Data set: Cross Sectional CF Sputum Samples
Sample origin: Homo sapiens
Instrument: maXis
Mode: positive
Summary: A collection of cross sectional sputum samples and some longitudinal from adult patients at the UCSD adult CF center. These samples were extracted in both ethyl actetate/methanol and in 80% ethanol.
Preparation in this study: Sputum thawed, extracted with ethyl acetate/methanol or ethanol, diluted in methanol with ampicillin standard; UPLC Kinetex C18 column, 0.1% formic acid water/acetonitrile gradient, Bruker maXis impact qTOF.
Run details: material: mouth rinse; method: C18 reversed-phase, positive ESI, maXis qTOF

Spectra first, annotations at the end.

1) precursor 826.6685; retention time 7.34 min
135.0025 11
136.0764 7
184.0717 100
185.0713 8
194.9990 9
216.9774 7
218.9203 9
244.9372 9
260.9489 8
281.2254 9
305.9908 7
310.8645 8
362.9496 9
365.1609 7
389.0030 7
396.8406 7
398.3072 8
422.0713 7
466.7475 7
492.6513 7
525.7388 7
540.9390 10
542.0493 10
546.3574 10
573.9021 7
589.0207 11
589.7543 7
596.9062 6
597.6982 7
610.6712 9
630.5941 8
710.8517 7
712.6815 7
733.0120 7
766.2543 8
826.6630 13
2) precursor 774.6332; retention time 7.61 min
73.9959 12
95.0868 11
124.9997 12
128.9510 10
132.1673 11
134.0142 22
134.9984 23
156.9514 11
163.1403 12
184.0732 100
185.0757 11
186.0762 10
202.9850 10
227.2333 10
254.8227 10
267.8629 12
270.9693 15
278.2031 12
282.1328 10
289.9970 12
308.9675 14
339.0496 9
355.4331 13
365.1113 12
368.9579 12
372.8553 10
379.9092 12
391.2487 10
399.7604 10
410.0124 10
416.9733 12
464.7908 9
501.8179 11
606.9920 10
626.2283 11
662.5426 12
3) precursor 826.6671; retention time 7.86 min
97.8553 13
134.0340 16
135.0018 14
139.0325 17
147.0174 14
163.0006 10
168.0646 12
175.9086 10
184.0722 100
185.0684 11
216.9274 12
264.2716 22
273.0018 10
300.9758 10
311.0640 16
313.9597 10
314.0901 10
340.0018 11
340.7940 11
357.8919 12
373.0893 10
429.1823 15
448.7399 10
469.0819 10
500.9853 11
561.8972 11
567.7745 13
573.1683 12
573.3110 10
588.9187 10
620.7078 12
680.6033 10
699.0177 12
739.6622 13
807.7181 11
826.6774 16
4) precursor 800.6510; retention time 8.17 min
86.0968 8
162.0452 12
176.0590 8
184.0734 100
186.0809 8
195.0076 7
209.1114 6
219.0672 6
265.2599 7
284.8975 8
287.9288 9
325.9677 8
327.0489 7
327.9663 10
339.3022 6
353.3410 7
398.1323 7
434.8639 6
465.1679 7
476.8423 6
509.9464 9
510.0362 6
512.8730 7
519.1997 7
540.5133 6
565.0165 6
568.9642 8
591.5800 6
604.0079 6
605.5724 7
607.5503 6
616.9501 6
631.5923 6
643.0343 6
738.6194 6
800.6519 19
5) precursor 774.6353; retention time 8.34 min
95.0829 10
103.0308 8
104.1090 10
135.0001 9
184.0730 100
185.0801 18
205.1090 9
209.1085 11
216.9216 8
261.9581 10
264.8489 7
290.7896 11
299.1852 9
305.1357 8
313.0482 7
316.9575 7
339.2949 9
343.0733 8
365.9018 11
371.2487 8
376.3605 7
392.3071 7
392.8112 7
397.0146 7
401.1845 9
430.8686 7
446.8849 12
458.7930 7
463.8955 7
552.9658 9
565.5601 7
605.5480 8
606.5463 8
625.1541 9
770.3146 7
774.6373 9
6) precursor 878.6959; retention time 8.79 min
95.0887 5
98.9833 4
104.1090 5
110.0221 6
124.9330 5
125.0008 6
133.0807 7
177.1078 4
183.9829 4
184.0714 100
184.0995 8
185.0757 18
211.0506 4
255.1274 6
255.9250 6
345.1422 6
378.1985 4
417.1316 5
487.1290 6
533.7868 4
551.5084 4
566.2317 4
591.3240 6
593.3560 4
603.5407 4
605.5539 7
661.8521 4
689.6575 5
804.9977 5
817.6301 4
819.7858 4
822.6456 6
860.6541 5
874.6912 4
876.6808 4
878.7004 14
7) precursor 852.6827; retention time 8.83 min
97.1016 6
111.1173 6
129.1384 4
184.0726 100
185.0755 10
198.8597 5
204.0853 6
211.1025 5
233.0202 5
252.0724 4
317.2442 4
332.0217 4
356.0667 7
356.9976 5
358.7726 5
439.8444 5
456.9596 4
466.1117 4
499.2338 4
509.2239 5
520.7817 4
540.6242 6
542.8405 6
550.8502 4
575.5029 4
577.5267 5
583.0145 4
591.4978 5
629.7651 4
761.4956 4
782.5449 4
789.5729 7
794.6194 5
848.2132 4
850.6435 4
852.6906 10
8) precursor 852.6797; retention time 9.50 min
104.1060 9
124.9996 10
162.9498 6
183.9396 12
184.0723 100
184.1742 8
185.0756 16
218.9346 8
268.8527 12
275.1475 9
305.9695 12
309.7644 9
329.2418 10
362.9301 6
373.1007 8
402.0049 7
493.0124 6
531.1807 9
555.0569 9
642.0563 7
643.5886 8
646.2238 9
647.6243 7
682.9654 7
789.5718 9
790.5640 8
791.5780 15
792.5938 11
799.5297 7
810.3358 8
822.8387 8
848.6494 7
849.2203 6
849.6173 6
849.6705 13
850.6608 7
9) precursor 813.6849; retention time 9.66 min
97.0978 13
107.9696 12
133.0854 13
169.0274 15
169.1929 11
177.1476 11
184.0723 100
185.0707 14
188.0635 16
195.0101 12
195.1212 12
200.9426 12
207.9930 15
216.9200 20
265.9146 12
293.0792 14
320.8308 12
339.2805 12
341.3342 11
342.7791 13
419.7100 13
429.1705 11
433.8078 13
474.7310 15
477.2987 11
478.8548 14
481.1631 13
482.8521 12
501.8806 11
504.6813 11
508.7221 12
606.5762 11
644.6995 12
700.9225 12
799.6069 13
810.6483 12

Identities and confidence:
1 (826.6685): Level 3: PC O-40:3 | C48H92NO7P | [M+H]+.
Assigned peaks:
  136.0764 C8H10NO+
  184.0717 C9H12O4+•
  398.3072 C26H40NO2+
  546.3574 C28H53NO7P+
  826.6630 C48H93NO7P+ precursor
2 (774.6332): ether phosphatidylcholine; PC O-36:1; C44H88NO7P; [M+H]+. Sum composition; the individual chains are not resolved.
Assigned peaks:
  124.9997 C2H6O4P+
  184.0732 C5H15NO4P+
  662.5426 C41H75O4P+•
3 (826.6671): [M+H]+ of PC O-40:3, C48H92NO7P (rule-based lipid annotation). Sum composition; the individual chains are not resolved.
Assigned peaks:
  163.0006 CH8O7P+
  168.0646 C8H10NO3+
  184.0722 C5H15NO4P+
  185.0684 C8H11NO4+•
  314.0901 C14H19O6P+•
  620.7078 C43H90N+
  826.6774 C48H93NO7P+ precursor
4 (800.6510): [M+H]+ of PC O-38:2, C46H90NO7P (rule-based lipid annotation).
Assigned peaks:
  86.0968 C5H12N+
  184.0734 C5H15NO4P+
  339.3022 C25H39+
  353.3410 C23H45O2+
  800.6519 C46H91NO7P+ precursor
5 (774.6353): Lipid: PC O-36:1 (C44H88NO7P, [M+H]+).
Assigned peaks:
  184.0730 C5H15NO4P+
  185.0801 C9H13O4+
  605.5480 C39H73O4+
  606.5463 C38H72NO4+
  774.6373 C44H89NO7P+ precursor
6 (878.6959): ether phosphatidylcholine; PC O-44:5; C52H96NO7P; [M+H]+. Sum composition; the individual chains are not resolved.
Assigned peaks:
  98.9833 H4O4P+
  125.0008 C2H6O4P+
  878.7004 C52H97NO7P+ precursor
7 (852.6827): Lipid: PC O-42:4 (C50H94NO7P, [M+H]+).
Assigned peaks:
  97.1016 C7H13+
  111.1173 C8H15+
  184.0726 C5H15NO4P+
  233.0202 C8H10O6P+
  575.5029 C37H67O4+
  852.6906 C50H95NO7P+ precursor
8 (852.6797): Level 3: PC O-42:4 | C50H94NO7P | [M+H]+. Sum composition; the individual chains are not resolved.
Assigned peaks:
  104.1060 C5H14NO+
  124.9996 C2H6O4P+
  184.0723 C5H15NO4P+
9 (813.6849): [M+H]+ of SM 42:2;O2, C47H93N2O6P (rule-based lipid annotation).
Assigned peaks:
  177.1476 C9H21O3+
  184.0723 C5H15NO4P+
  185.0707 C11H9N2O+
